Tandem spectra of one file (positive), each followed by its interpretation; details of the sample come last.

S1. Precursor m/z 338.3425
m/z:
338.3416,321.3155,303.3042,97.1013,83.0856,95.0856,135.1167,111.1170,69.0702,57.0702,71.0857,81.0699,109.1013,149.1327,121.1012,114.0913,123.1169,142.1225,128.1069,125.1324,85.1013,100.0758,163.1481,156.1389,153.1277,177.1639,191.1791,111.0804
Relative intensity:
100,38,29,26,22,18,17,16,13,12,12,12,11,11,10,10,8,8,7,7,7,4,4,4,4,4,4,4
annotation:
C22H44NO+ (precursor),C22H41O+,C22H39+,C7H13+,C6H11+,C7H11+,C10H15+,C8H15+,C5H9+,C4H9+,C5H11+,C6H9+,C8H13+,C11H17+,C9H13+,C6H12NO+,C9H15+,C8H16NO+,C7H14NO+,C9H17+,C6H13+,C5H10NO+,C12H19+,C9H18NO+,-,C13H21+,-,C7H11O+
Result: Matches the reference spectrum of FA 22:1 amide: C22H43NO, ion [M+H]+. Compound class: fatty acid amide.

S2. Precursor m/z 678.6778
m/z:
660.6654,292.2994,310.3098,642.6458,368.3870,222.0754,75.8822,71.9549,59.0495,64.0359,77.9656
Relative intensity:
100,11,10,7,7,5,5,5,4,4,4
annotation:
C44H86NO2+,C20H38N+,C20H40NO+,-,-,-,-,-,C3H7O+,-,-
Result: Ion C44H88NO3+, likely [M+H]+ of C44H87NO3; structure open. Likely class: Sphingolipids. (p = 0.95).

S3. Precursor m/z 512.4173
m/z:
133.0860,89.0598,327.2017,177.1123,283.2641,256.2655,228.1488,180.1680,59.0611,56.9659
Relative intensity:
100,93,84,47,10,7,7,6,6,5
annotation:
C6H13O3+,C4H9O2+,C14H31O8+,C8H17O4+,-,-,-,-,-,-
Result: Ion C26H58NO8+, likely [M+NH4]+ of C26H54O8; structure open. Likely class: Organooxygen compounds. (p = 0.95).
Structure candidates for C26H54O8 [M+NH4]+, most likely first: Dodecylheptaglycol, CCCCCCCCCCCCOCCOCCOCCOCCOCCOCCOCCO, p=30%; CCCCCCCCCCC(C)OCCOCCOCCOCCOCCOCCOCCO (in silico), p=5%; none of these, p=65%

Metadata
Source: Homo sapiens
MS platform: Thermo Q Exactive Orbitrap
Preparation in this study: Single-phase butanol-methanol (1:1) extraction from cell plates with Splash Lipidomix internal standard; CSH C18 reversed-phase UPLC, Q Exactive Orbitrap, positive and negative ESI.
Strain: LNCaP AI
Material: LNCaP AI cells
Extract: butanol-methanol (1:1)
Method: positive polarity, reversed-phase C18
This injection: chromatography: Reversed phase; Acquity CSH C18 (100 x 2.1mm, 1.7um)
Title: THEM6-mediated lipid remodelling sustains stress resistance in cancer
